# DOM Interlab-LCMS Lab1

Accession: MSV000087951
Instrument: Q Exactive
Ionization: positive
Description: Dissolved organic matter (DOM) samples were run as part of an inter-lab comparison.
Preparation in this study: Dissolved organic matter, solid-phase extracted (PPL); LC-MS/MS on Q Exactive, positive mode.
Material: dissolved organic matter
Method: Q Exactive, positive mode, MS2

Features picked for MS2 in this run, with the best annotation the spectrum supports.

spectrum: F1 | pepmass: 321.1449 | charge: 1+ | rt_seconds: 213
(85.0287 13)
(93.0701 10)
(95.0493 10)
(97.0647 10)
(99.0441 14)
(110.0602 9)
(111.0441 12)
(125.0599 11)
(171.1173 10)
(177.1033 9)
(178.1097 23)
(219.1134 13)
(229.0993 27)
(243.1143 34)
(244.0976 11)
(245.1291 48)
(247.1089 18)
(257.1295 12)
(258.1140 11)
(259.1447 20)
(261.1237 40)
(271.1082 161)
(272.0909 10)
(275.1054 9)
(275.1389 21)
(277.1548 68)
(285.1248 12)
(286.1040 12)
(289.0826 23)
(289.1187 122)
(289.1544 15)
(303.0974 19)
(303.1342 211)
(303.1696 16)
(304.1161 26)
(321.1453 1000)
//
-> Fragments: 303.1342 C16H19N2O4+, 271.1082 C15H15N2O3+. C16H21N2O5+; most likely C16H20N2O5 as [M+H]+. No structure assigned. Estimated probability 0.78.

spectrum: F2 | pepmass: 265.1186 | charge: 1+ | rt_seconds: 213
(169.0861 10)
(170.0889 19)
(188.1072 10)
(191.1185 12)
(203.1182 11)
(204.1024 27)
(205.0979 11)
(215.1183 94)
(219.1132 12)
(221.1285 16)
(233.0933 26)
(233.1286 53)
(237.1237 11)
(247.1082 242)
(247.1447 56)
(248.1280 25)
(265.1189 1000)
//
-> Main product ions: 247.1082 C13H15N2O3+, 233.0933 C12H13N2O3+, 221.1285 C12H17N2O2+, 204.1024 C12H14NO2+. Composition C13H17N2O4+; not identified further. Estimated probability 0.98.

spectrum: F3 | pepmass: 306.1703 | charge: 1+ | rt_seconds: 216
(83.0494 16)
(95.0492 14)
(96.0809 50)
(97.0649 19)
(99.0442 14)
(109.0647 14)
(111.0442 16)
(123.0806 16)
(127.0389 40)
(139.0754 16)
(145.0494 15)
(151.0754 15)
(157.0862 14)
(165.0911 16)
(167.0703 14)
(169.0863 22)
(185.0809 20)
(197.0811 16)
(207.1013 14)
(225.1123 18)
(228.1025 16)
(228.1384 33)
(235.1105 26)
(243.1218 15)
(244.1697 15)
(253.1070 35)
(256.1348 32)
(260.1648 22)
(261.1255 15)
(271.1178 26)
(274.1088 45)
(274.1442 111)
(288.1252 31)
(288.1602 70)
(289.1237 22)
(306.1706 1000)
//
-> Fragments: 288.1602 C17H22NO3+, 274.1442 C16H20NO3+, 228.1384 C15H18NO+, 169.0863 C9H13O3+, 127.0389 C6H7O3+, 96.0809 C6H10N+. C17H24NO4+; most likely C17H23NO4 as [M+H]+. No structure assigned. Estimated probability 0.82.
Structure candidates for C17H23NO4 [M+H]+, most likely first: COC1CC=C2CCN3CCCC4(O)COC(=O)C=C4C23C1 (0.38); COC1CC=C2CCN3CCCC4(CO)OC(=O)C=C4C23C1 (0.14); COC1CC23C(=CC1O)CCN2CCCC1=C3CC(=O)OC1 (in silico) (0.04); none of these (0.44)

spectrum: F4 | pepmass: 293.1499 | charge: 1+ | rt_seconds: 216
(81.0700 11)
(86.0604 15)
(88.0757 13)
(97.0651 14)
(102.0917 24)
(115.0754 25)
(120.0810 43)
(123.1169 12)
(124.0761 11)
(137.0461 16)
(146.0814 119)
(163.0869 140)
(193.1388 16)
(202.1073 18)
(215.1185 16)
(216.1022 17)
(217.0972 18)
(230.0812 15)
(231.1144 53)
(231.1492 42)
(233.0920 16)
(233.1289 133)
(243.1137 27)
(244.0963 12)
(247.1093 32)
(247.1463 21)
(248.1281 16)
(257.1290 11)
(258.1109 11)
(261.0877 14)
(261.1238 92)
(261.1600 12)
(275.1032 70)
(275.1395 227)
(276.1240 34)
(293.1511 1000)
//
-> Fragment formulas: 275.1395 C15H19N2O3+, 163.0869 C9H11N2O+. Best ion formula, uncertain: C15H21N2O4+. Estimated probability 0.89.

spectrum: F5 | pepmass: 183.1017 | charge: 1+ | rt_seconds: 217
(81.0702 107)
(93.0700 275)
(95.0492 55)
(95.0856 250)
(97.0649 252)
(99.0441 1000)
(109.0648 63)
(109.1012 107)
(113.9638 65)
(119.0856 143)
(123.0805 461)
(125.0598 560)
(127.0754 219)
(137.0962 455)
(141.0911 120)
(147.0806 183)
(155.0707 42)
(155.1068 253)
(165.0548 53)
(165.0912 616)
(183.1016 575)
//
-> Peaks explained: 165.0912 C10H13O2+, 125.0598 C7H9O2+, 99.0441 C5H7O2+. Composition C10H15O3+; not identified further. Estimated probability 1.00.
